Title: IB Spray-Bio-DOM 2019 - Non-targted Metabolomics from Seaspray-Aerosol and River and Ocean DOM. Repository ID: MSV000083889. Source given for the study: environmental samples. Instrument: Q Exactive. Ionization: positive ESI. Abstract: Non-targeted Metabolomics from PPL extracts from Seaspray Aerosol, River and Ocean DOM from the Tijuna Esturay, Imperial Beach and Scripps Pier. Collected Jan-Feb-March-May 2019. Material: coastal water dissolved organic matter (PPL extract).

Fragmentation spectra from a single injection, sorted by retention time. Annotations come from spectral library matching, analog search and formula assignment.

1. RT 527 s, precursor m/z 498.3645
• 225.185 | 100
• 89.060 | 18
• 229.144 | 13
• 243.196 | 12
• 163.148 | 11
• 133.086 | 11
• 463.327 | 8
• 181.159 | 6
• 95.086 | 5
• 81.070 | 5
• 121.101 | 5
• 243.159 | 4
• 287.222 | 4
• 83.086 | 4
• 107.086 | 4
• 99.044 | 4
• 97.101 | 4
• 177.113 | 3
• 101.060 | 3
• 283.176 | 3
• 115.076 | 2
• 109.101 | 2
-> C24H52NO9+; most likely C24H48O9 as [M+NH4]+. No structure assigned. Likely class: Fatty Acyls.

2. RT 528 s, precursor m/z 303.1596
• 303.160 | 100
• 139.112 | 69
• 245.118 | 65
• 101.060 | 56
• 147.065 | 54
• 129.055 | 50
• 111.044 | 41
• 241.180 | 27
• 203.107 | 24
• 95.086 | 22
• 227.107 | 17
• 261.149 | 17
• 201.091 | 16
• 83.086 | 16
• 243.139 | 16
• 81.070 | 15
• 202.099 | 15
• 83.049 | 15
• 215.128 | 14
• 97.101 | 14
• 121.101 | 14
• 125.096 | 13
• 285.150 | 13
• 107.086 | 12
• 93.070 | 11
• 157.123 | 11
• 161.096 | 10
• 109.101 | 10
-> The ion is C18H23O4+.

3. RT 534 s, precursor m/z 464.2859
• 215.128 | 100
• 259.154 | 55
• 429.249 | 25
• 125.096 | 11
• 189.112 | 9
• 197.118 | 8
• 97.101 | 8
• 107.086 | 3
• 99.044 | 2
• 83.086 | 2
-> Tentative composition C22H42NO9+.
Candidates for C22H38O9 [M+NH4]+, with the chance of each: O=C(O)CCCCCCCC(=O)OCCOCCOC(=O)CCCCCCCC(=O)O: 0.17; CC(=O)C(C)COCC(C)C(=O)OCCOCCOC(=O)C(C)COCC(C)C(C)=O: 0.05; CCC(CC(C)(C)C(=O)OCCOCCOC(=O)C(C)(CC)CC(C)C(=O)O)C(=O)O: 0.04; other: 0.74

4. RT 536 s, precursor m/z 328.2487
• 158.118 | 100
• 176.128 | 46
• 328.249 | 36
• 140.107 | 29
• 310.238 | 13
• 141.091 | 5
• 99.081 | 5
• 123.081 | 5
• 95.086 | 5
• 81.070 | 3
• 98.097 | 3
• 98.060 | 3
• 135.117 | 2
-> C18H33NO4, [M+H]+: C1CCCC(=O)NC(CC(C)C)C(O)CC(=O)OC(C)CCC1 or an isomer (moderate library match).

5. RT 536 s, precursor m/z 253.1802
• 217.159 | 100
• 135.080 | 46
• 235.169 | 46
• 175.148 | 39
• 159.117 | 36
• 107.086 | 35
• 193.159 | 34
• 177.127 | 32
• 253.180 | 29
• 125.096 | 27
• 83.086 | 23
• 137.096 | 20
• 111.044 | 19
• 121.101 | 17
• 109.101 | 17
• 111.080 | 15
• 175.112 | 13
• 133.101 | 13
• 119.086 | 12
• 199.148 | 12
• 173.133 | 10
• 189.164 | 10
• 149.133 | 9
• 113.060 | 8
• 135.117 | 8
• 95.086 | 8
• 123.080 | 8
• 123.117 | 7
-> C15H25O3+; most likely C15H24O3 as [M+H]+. No structure assigned.

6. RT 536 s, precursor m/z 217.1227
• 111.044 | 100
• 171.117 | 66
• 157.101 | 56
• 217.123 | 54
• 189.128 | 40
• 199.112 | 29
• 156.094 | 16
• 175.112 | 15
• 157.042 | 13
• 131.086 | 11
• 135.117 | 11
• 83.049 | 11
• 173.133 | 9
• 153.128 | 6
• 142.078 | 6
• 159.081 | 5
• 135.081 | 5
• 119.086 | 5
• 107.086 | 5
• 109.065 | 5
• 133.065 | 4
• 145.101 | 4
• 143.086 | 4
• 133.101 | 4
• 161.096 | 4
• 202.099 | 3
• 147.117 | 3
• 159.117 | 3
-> The ion is C14H17O2+.

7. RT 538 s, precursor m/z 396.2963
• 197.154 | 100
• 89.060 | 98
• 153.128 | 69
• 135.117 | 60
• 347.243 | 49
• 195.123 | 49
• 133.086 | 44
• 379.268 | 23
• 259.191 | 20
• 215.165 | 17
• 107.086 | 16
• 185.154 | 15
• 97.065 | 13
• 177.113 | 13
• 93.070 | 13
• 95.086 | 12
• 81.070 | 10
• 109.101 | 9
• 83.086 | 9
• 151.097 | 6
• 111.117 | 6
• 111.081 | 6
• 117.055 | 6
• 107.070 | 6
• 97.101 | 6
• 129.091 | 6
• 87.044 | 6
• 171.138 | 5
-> C19H42NO7+; most likely C19H38O7 as [M+NH4]+. No structure assigned. Likely class: Fatty Acyls.
Candidates for C19H38O7 [M+NH4]+, with the chance of each: COC(=O)CCCCCCCCCOCCOCCOCCOCCO (in silico): 0.10; other: 0.90

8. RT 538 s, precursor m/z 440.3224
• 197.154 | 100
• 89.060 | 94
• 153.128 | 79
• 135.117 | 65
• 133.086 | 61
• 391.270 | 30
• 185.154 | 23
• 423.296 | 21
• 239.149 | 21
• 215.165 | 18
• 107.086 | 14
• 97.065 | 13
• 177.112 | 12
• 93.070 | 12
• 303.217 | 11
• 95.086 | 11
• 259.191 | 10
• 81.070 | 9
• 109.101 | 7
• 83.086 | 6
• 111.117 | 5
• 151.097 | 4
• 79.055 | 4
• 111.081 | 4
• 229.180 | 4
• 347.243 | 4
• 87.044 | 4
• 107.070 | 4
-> C21H46NO8+; most likely C21H42O8 as [M+NH4]+. No structure assigned.

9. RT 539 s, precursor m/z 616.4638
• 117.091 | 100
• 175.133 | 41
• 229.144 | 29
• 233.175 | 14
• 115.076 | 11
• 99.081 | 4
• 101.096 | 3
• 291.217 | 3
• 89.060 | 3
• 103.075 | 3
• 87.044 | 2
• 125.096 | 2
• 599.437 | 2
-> [M+NH4]+ of C30H62O11: PPG (10), CC(O)COC(C)COC(C)COC(C)COC(C)COC(C)COC(C)COC(C)COC(C)COC(C)CO, or an isomer much like it.
Candidates for C30H62O11 [M+NH4]+, with the chance of each: PPG (10), CC(O)COC(C)COC(C)COC(C)COC(C)COC(C)COC(C)COC(C)COC(C)COC(C)CO: 0.47; CC(O)COC(C)COC(C)COC(C)COC(C)COCC(C)OCC(C)OCC(C)OCC(C)OCC(C)O: 0.10; other: 0.43

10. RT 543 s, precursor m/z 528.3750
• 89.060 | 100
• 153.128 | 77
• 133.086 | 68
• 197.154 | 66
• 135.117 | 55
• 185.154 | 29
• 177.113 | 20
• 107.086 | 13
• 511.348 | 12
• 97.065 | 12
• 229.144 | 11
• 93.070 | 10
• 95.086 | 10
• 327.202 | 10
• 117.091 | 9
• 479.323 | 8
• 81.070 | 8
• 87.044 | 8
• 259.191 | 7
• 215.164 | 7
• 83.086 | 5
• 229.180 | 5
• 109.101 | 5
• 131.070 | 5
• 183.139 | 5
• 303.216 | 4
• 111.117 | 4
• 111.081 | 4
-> C25H54NO10+; most likely C25H50O10 as [M+NH4]+. No structure assigned.
Candidates for C25H50O10 [M+NH4]+, with the chance of each: COC(=O)CCCCCCCCCOCCOCCOCCOCCOCCOCCOCCO (in silico): 0.12; other: 0.88

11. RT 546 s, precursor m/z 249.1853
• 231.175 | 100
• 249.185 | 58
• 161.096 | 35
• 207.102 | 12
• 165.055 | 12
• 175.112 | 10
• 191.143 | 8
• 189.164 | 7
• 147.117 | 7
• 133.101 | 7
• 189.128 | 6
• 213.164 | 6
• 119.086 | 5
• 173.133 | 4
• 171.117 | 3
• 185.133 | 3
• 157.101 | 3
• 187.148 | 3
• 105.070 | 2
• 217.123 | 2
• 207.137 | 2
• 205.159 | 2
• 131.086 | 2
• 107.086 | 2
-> C16H25O2+; most likely C16H24O2 as [M+H]+. No structure assigned.
Candidates for C16H24O2 [M+H]+, with the chance of each: CC1=C2CC3CC(CO)C(C)C2(CC1=O)C3(C)C: 0.12; CCCC1CCC2=C(CCC3(C)C2=CCC3O)O1: 0.08; CC1(C)CCCC2(C)C1=CC(=O)C1(C)OCCC21: 0.04; other: 0.76

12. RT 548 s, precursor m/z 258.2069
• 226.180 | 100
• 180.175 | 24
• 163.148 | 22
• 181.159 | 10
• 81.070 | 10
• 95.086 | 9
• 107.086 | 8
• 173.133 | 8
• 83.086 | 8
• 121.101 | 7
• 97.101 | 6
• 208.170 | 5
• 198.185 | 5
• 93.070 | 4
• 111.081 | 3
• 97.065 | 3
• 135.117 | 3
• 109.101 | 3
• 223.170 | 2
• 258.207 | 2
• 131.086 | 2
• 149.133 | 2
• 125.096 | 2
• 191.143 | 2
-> The ion is C14H28NO3+. Likely class: Fatty Acyls.

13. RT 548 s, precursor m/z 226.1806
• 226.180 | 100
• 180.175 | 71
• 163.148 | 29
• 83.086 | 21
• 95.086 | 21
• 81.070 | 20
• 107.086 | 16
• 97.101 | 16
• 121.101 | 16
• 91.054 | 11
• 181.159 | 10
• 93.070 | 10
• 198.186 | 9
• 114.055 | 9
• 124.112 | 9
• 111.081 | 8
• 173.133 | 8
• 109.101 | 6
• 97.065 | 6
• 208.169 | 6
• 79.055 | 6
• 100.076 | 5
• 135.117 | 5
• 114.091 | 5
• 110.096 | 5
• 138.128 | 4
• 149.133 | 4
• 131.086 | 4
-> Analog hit: Brassylic acid | O=C(O)CCCCCCCCCCCC(=O)O | [M+H-H2O]+ | delta -0.9840 | +HN -O. Ion formula C13H24NO2+. Most simply O replaced by NH (such as acid to amide), position undetermined. The formula is firmer than the structure. May be an in-source fragment of 12.

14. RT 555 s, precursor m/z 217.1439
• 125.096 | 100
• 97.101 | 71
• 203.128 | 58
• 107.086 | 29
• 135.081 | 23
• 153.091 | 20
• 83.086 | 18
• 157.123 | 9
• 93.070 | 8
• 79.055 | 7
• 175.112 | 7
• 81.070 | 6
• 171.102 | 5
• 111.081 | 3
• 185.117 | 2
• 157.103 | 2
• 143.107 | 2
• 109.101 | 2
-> C11H21O4+; most likely C11H20O4 as [M+H]+. No structure assigned.
Candidates for C11H20O4 [M+H]+, with the chance of each: Dimethyl azelate, COC(=O)CCCCCCCC(=O)OC: 0.58; 10-Methoxy-10-oxodecanoic acid, COC(=O)CCCCCCCCC(=O)O: 0.04; other: 0.38

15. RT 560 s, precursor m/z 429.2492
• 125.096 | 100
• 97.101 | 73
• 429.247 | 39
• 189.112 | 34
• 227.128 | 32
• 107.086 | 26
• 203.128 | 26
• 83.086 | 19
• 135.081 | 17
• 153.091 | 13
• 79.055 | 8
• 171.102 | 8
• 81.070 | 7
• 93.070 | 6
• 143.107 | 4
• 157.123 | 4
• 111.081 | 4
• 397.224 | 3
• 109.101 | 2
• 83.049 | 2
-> The ion is C22H37O8+.

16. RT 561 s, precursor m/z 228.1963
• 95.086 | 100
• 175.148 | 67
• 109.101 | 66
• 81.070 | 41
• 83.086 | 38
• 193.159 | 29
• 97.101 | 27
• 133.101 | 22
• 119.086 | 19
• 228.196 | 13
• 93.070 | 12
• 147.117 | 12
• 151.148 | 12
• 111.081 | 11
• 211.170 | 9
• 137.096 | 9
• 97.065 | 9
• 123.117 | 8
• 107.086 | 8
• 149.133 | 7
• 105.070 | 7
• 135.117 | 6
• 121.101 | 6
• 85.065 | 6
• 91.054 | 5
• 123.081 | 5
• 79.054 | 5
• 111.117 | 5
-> The ion is C13H26NO2+.

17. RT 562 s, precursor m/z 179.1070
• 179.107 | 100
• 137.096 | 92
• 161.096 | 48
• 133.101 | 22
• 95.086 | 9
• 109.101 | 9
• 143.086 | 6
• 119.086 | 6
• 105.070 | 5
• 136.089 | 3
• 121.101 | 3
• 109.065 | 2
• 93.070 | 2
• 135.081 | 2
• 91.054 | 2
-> C11H15O2+; most likely C11H14O2 as [M+H]+. No structure assigned. Likely class: Organooxygen compounds.
Candidates for C11H14O2 [M+H]+, with the chance of each: 3-acetyl-2,4,4-trimethylcyclohexa-2,5-dien-1-one, CC(=O)C1=C(C)C(=O)C=CC1(C)C: 0.16; 2,6-dimethyl-6-(2-oxopropyl)cyclohexa-2,4-dien-1-one, CC(=O)CC1(C)C=CC=C(C)C1=O: 0.10; 5-acetyl-4,6,6-trimethylcyclohexa-2,4-dien-1-one, CC(=O)C1=C(C)C=CC(=O)C1(C)C: 0.07; other: 0.67

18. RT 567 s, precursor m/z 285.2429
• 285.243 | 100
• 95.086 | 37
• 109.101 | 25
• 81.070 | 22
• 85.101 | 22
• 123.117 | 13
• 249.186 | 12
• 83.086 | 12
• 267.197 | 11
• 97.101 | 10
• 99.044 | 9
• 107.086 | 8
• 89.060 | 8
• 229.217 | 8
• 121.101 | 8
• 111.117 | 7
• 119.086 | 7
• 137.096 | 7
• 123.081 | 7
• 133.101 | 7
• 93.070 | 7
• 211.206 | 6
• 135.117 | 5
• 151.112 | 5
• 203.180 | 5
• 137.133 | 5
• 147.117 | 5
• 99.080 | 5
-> The ion is C17H33O3+.

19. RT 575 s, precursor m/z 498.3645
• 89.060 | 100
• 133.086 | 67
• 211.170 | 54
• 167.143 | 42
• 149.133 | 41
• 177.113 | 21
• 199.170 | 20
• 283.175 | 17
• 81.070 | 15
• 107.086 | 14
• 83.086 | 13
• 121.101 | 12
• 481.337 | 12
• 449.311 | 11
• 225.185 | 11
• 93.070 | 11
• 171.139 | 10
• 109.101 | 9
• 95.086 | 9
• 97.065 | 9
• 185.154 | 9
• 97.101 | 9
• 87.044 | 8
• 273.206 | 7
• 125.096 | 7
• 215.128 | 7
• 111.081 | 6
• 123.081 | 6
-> C24H52NO9+; most likely C24H48O9 as [M+NH4]+. No structure assigned. Likely class: Fatty Acyls.

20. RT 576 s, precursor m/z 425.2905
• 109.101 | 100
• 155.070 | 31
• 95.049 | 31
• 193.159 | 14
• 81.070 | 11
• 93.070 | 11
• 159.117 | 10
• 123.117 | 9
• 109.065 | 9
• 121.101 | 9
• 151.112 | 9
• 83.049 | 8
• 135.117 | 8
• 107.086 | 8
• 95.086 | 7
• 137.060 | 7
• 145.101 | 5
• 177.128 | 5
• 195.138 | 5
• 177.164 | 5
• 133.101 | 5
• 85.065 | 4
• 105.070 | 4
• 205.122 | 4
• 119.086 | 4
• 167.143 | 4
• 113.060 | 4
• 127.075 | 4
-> The ion is C24H41O6+.
